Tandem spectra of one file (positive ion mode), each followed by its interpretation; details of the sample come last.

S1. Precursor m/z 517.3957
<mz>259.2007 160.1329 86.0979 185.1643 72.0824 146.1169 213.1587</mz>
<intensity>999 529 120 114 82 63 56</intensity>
<label>"C13H27N2O3+" "C8H18NO2+" "" "C10H21N2O+" "" "C7H16NO2+" "C11H21N2O2+"</label>
Composition C26H53N4O6+; not identified further. Likely class: Carboxylic acids and derivatives. Estimated probability 0.99. RT 13.2 min.

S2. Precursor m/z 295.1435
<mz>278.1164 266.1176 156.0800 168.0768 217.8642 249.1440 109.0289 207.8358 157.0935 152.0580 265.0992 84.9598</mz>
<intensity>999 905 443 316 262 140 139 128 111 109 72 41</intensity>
<label>"C18H16NO2+ loss of NH3" "C17H16NO2+ loss of CH3N" "C11H10N+ loss of C7H9NO2" "" "" "" "C6H5O2+ loss of C12H14N2" "" "" "C7H8N2O2+•" "C16H13N2O2+ loss of C2H6" ""</label>
Ion C18H19N2O2+, likely [M+H]+ of C18H18N2O2; structure open. Estimated probability 0.90. RT 13.4 min.
Structure candidates for C18H18N2O2 [M+H]+, most likely first: COc1ccc2[nH]c3c(c2c1)CCNC3c1cccc(O)c1: 6%; COc1ccc2[nH]c3c(c2c1)CCNC3c1ccccc1O: 4%; something else: 90%

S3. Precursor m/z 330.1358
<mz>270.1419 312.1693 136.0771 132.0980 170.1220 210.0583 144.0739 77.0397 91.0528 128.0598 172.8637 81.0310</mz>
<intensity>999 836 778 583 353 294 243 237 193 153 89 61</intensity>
Unknown. RT 13.4 min.

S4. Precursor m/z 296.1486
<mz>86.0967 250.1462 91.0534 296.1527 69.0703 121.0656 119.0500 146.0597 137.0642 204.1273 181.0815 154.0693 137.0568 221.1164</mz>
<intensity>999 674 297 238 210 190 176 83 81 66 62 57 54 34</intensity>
<label>"C5H12N+" "" "C7H7+" "precursor" "C5H9+" "C8H9O+ loss of C7H13NO4" "C8H7O+ loss of C7H15NO4" "C9H8NO+ loss of C6H14O4" "" "" "" "" "" ""</label>
Ion C15H22NO5+, likely [M+H]+ of C15H21NO5; structure open. Estimated probability 0.93. RT 13.5 min.
Structure candidates for C15H21NO5 [M+H]+, most likely first: CC(C)CC(NC(=O)C(O)Cc1ccc(O)cc1)C(=O)O (in silico): 9%; CC(C)CC(NC(Cc1ccc(O)cc1)C(=O)O)C(=O)O: 5%; CCC(C)C(NC(=O)C(O)Cc1ccc(O)cc1)C(=O)O (in silico): 3%; something else: 83%

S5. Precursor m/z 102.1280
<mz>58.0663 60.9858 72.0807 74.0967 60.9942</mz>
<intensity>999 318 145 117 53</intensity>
<label>"C3H8N+ loss of C3H8" "" "C4H10N+ loss of C2H6" "C4H12N+ loss of C2H4" ""</label>
Ion C6H16N+, likely [M+H]+ of C6H15N; structure open. Likely class: Organonitrogen compounds. Estimated probability 0.98. RT 13.5 min.
Structure candidates for C6H15N [M+H]+, most likely first: hexylamine, CCCCCCN: 43%; Triethylamine, CCN(CC)CC: 16%; methanidyl(3-methylbutyl)azanium, [CH2-][NH2+]CCC(C)C: 5%; something else: 36%

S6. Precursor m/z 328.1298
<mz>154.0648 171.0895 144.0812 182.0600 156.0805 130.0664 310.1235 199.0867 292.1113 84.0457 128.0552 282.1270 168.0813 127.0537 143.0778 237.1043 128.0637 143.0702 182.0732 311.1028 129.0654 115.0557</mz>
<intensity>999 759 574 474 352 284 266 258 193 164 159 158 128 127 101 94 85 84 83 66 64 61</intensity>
<label>"C11H8N+ loss of C6H10N2O4" "" "C10H10N+ loss of C7H8N2O4" "C12H8NO+ loss of C5H10N2O3" "C11H10N+ loss of C6H8N2O4" "C9H8N+ loss of C8H10N2O4" "" "C12H11N2O+ loss of C5H7NO3" "" "C4H6NO+" "" "" "C12H10N+ loss of C5H8N2O4" "C10H7+" "" "C15H13N2O+ loss of C2H5NO3" "" "C7H11O3+ loss of C10H7N3O" "" "C17H15N2O4+ loss of NH3" "C5H9N2O2+ loss of C12H9NO2" ""</label>
Ion C17H18N3O4+, likely [M+H]+ of C17H17N3O4; structure open. Estimated probability 0.95. RT 13.5 min.

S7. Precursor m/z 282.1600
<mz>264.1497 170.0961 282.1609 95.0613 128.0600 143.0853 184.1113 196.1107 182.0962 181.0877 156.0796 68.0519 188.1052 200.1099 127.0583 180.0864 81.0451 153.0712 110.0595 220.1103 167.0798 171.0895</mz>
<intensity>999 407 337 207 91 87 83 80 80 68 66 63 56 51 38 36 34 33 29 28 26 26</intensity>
<label>"C17H18N3+ loss of H2O" "C12H12N+ loss of C5H8N2O" "precursor" "C5H7N2+ loss of C12H13NO" "" "C11H11+ loss of C6H9N3O" "C13H14N+ loss of C4H6N2O" "" "C13H12N+ loss of C4H8N2O" "" "" "" "" "" "" "" "" "" "" "" "" ""</label>
Ion C17H20N3O+, likely [M+H]+ of C17H19N3O; structure open. Estimated probability 0.96. RT 13.5 min.

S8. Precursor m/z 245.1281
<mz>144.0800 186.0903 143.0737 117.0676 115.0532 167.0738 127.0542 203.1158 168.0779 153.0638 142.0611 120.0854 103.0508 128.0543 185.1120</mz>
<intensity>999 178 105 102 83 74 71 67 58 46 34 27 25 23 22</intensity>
<label>"C10H10N+ loss of C4H7NO2" "" "C10H9N+•" "" "" "" "C10H7+ loss of C4H10N2O2" "" "" "" "" "" "" "" ""</label>
Ion C14H17N2O2+, likely [M+H]+ of C14H16N2O2; structure open. Likely class: Indoles and derivatives. Estimated probability 0.97. RT 13.7 min.
Structure candidates for C14H16N2O2 [M+H]+, most likely first: N-[2-(1H-indol-3-yl)ethyl]-2-oxobutanamide, CCC(=O)C(=O)NCCc1c[nH]c2ccccc12: 8%; N,N-Diacyltryptamine, CC(=O)N(CCc1c[nH]c2ccccc12)C(C)=O: 8%; N-[2-(1H-indol-3-yl)ethyl]-3-oxobutanamide, CC(=O)CC(=O)NCCc1c[nH]c2ccccc12: 6%; CC(C=O)C(=O)NCCc1c[nH]c2ccccc12 (in silico): 3%; something else: 75%

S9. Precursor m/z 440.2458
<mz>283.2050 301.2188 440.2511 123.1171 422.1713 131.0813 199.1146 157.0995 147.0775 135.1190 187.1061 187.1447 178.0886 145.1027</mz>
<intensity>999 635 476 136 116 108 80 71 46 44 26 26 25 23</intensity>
<label>"C20H27O+ loss of C3H11NO4S" "" "precursor" "C9H15+" "" "" "C11H19OS+" "" "" "" "" "" "" ""</label>
Composition C23H38NO5S+; not identified further. Estimated probability 0.94. RT 13.7 min.

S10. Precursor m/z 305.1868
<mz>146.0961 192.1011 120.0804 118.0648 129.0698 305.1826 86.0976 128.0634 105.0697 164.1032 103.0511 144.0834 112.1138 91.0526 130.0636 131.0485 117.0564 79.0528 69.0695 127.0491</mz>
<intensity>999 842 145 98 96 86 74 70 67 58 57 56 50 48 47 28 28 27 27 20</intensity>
<label>"C10H12N+ loss of C7H13NO3" "C11H14NO2+ loss of C6H11NO" "C8H10N+ loss of C9H15NO3" "C8H8N+ loss of C9H17NO3" "C10H9+ loss of C7H16N2O3" "" "C5H12N+" "" "C8H9+" "" "C3H7N2O2+" "" "" "" "" "" "" "" "" ""</label>
Ion C17H25N2O3+, likely [M+H]+ of C17H24N2O3; structure open. Likely class: Carboxylic acids and derivatives. Estimated probability 0.73. RT 13.7 min.

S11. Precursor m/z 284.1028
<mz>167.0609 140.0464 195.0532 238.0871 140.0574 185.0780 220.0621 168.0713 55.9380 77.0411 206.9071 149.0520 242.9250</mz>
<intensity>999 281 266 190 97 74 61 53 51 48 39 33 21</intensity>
<label>"C11H7N2+ loss of C4H7NO3" "C5H6N3O2+ loss of C10H8O" "" "" "" "" "" "" "" "" "" "" ""</label>
Ion C15H14N3O3+, likely [M+H]+ of C15H13N3O3; structure open. Estimated probability 0.95. RT 13.8 min.
Structure candidates for C15H13N3O3 [M+H]+, most likely first: 2-(9H-pyrido[3,4-b]indole-3-carbonylamino)propanoic acid, CC(NC(=O)c1cc2c(cn1)[nH]c1ccccc12)C(=O)O: 48%; something else: 52%

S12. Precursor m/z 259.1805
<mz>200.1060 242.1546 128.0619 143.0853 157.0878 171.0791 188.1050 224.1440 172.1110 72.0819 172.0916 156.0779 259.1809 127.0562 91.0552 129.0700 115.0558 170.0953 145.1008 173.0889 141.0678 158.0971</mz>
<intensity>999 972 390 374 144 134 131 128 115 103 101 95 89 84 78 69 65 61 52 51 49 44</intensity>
<label>"C13H14NO+ loss of C3H9N" "C16H20NO+ loss of NH3" "C10H8+•" "C11H11+ loss of C5H12N2O" "C11H11N+•" "" "" "C16H18N+ loss of H2O + NH3" "" "C4H10N+ loss of C12H13NO" "" "" "precursor" "" "C7H7+ loss of C9H16N2O" "C10H9+ loss of C6H14N2O" "" "" "C11H13+ loss of C5H10N2O" "" "" "C11H12N+ loss of C5H11NO"</label>
Ion C16H23N2O+, likely [M+H]+ of C16H22N2O; structure open. Estimated probability 0.91. RT 13.9 min.

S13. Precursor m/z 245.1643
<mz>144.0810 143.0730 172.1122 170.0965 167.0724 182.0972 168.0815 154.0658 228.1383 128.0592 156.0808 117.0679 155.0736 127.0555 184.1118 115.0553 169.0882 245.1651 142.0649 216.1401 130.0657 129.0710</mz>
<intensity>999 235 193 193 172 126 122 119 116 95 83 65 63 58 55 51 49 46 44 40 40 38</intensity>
<label>"C10H10N+ loss of C5H11NO" "C10H9N+•" "C12H14N+ loss of C3H7NO" "C12H12N+ loss of C3H9NO" "C12H9N+•" "C13H12N+ loss of C2H9NO" "C12H10N+ loss of C3H11NO" "" "" "" "C11H10N+ loss of C4H11NO" "" "" "C10H7+ loss of C5H14N2O" "C13H14N+ loss of C2H7NO" "C9H7+ loss of C6H14N2O" "" "precursor" "C10H8N+ loss of C5H13NO" "C14H18NO+ loss of CH3N" "C9H8N+ loss of C6H13NO" "C10H9+ loss of C5H12N2O"</label>
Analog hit: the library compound | O=C1CCCC2c3[nH]c4ccccc4c3CCN12 | [M+H]+ | delta +4.0313 | +H4. 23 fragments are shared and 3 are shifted. Likely C15H20N2O, observed as [M+H]+. Likely change: four more hydrogens. The formula is firmer than the structure. RT 14.1 min.

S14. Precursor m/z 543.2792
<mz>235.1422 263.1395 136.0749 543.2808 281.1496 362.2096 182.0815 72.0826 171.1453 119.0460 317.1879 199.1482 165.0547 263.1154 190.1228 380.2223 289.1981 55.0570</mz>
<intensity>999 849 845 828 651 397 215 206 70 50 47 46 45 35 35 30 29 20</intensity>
<label>"" "C14H19N2O3+" "" "precursor" "C14H21N2O4+" "" "C9H12NO3+" "" "" "C3H7N2O3+" "C18H25N2O3+" "C15H19+" "C9H9O3+" "" "" "" "" ""</label>
Ion C28H39N4O7+, likely [M+H]+ of C28H38N4O7; structure open. Estimated probability 0.98. RT 14.1 min.
Structure candidates for C28H38N4O7 [M+H]+, most likely first: CC(C)C(NC(=O)C(N)Cc1ccc(O)cc1)C(=O)NC(C(=O)NC(Cc1ccc(O)cc1)C(=O)O)C(C)C (in silico): 19%; something else: 81%

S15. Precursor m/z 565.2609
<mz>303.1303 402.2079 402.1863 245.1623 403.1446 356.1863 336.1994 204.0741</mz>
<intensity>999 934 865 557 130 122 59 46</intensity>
<label>"" "C26H28NO3+ loss of C2H10N3NaO4" "" "" "" "" "" "C8H11N3NaO2+"</label>
Ion C28H38N4NaO7+, likely [M+Na]+ of C28H38N4O7; structure open. This ion alone may not settle the call. Estimated probability 0.93. RT 14.1 min.

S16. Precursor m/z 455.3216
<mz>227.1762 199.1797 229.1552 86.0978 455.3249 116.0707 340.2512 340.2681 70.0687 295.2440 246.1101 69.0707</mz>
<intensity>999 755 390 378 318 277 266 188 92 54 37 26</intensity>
<label>"C12H23N2O2+" "C11H23N2O+" "C11H21N2O3+" "" "precursor" "C5H10NO2+" "" "" "" "" "" ""</label>
Ion C23H43N4O5+, likely [M+H]+ of C23H42N4O5; structure open. Likely class: Polypeptides. Estimated probability 0.97. RT 14.2 min.

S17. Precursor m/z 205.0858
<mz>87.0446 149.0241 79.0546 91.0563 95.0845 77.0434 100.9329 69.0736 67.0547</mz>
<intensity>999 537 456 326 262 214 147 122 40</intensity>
<label>"C4H7O2+ loss of C8H6O" "C8H5O3+ loss of C4H8" "C6H7+ loss of C6H6O3" "" "" "" "" "" "C5H7+ loss of C7H6O3"</label>
Composition C12H13O3+; not identified further. Estimated probability 1.00. RT 14.2 min.
Structure candidates for C12H14O4 [M+H-H2O]+, most likely first: Monobutyl phthalate, CCCCOC(=O)c1ccccc1C(=O)O: 7%; Diethyl phthalate, CCOC(=O)c1ccccc1C(=O)OCC: 4%; something else: 89%

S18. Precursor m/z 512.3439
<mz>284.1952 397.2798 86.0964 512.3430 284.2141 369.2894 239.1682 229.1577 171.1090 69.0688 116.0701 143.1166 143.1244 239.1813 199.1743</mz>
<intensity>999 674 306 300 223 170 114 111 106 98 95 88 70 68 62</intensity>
<label>"C9H26N5O5+" "C20H37N4O4+ loss of C5H9NO2" "C5H12N+" "precursor" "C20H28O+•" "C24H37N2O+ loss of CH9N3O5" "C17H21N+•" "" "" "C5H9+" "C5H10NO2+" "" "" "C18H23+" ""</label>
Ion C25H46N5O6+, likely [M+H]+ of C25H45N5O6; structure open. Likely class: Polypeptides. Estimated probability 0.94. RT 14.4 min.
Structure candidates for C25H45N5O6 [M+H]+, most likely first: CCC(C)C(NC(=O)C(C)NC(=O)C(NC(=O)C(N)CC(C)C)C(C)C)C(=O)N1CCCC1C(=O)O (in silico): 7%; CCC(C)C(N)C(=O)NC(C(=O)NC(C)C(=O)NC(C(=O)N1CCCC1C(=O)O)C(C)CC)C(C)C (in silico): 4%; something else: 89%

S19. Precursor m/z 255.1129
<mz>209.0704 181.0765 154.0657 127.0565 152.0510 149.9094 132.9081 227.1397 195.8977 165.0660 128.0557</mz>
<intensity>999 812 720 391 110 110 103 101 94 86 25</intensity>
<label>"C13H9N2O+ loss of C2H6O" "C12H9N2+ loss of C3H6O2" "C11H8N+ loss of C4H7NO2" "" "" "" "" "" "" "C8H9N2O2+ loss of C7H6" ""</label>
Ion C15H15N2O2+, likely [M+H]+ of C15H14N2O2; structure open. Estimated probability 0.96. RT 14.4 min.
Structure candidates for C15H14N2O2 [M+H]+, most likely first: ethyl 2-(9H-pyrido[3,4-b]indol-1-yl)acetate, CCOC(=O)Cc1nccc2c1[nH]c1ccccc12: 6%; CCOC(=O)c1cc2c([nH]c3ccccc32)c(C)n1: 5%; Oxopropaline G, Cc1cnc(C(=O)CCO)c2[nH]c3ccccc3c12: 5%; something else: 84%

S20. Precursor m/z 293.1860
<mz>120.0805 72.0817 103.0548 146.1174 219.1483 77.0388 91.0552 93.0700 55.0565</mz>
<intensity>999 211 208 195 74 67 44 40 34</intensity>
<label>"C8H10N+ loss of C8H15NO3" "C4H10N+" "C8H7+ loss of C8H18N2O3" "C7H16NO2+ loss of C9H9NO" "C13H19N2O+ loss of C3H6O2" "C6H5+" "C7H7+" "C7H9+" ""</label>
Ion C16H25N2O3+, likely [M+H]+ of C16H24N2O3; structure open. Likely class: Carboxylic acids and derivatives. Estimated probability 0.99. RT 14.4 min.
Structure candidates for C16H24N2O3 [M+H]+, most likely first: CCOC(=O)C(NC(=O)C(N)Cc1ccccc1)C(C)C (in silico): 14%; something else: 86%

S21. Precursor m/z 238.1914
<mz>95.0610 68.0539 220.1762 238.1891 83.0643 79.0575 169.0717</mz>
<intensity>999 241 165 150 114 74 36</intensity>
<label>"C5H7N2+ loss of C8H17NO" "" "" "precursor" "" "" ""</label>
Ion C13H24N3O+, likely [M+H]+ of C13H23N3O; structure open. Estimated probability 0.96. RT 14.5 min.

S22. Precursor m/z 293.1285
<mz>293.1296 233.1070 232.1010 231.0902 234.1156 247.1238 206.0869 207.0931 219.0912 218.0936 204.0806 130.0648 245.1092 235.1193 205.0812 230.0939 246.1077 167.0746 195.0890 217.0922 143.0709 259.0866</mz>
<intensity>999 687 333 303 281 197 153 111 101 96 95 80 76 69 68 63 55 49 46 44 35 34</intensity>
<label>"precursor" "C16H13N2+ loss of C2H4O2" "C16H12N2+•" "" "C16H14N2+•" "C17H15N2+ loss of CH2O2" "" "C14H11N2+ loss of C4H6O2" "C15H11N2+ loss of C3H6O2" "" "C15H10N+ loss of C3H7NO2" "C9H8N+ loss of C9H9NO2" "C17H13N2+ loss of CH4O2" "" "" "" "" "" "" "" "" "C17H11N2O+ loss of CH6O"</label>
Ion C18H17N2O2+, likely [M+H]+ of C18H16N2O2; structure open. Estimated probability 0.94. RT 14.6 min.

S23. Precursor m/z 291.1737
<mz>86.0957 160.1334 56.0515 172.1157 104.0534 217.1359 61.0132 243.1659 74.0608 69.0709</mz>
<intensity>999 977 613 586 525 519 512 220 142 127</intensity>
<label>"C5H12N+" "C8H18NO2+ loss of C5H9NOS" "" "C9H18NS+ loss of C4H9NO3" "C4H10NS+ loss of C9H17NO3" "C10H21N2OS+ loss of C3H6O2" "" "" "C3H8NO+" "C5H9+"</label>
Ion C13H27N2O3S+, likely [M+H]+ of C13H26N2O3S; structure open. Likely class: Carboxylic acids and derivatives. Estimated probability 0.99. RT 14.6 min.
Structure candidates for C13H26N2O3S [M+H]+, most likely first: CCOC(=O)C(NC(=O)C(N)CCSC)C(C)CC (in silico): 21%; CCOC(=O)C(CC(C)C)NC(=O)C(N)CCSC: 14%; something else: 65%

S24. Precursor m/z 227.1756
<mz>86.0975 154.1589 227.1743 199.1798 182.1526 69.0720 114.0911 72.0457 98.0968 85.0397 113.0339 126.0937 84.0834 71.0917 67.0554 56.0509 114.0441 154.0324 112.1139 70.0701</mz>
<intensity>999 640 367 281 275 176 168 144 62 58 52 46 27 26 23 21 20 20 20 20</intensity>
<label>"C5H12N+ loss of C7H11NO2" "C10H20N+ loss of C2H3NO2" "precursor" "C11H23N2O+ loss of CO" "" "" "C6H12NO+ loss of C6H11NO" "" "C6H12N+ loss of C6H11NO2" "C3H5N2O+ loss of C9H18O" "C4H5N2O2+ loss of C8H18" "" "" "" "" "" "" "" "" ""</label>
Ion C12H23N2O2+, likely [M+H]+ of C12H22N2O2; structure open. Likely class: Carboxylic acids and derivatives. Estimated probability 0.97. RT 14.7 min.
Structure candidates for C12H22N2O2 [M+H]+, most likely first: Cyclo(L-leucyl-leucyl), CC(C)CC1NC(=O)C(CC(C)C)NC1=O: 51%; Cyclo-(Leu-Ile), CCC(C)C1N=C(O)C(CC(C)C)N=C1O: 4%; something else: 45%

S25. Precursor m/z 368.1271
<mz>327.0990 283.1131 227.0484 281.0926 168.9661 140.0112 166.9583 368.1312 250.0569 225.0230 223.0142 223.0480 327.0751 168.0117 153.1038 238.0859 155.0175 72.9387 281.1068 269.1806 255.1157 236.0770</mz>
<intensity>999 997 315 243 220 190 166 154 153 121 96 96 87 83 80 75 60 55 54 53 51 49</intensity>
No annotation. RT 14.7 min.

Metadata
Source given for the study: vinegar
Mass spectrometer: Agilent 5977B,  TripleTOF5600
Material: commercial vinegar
Project: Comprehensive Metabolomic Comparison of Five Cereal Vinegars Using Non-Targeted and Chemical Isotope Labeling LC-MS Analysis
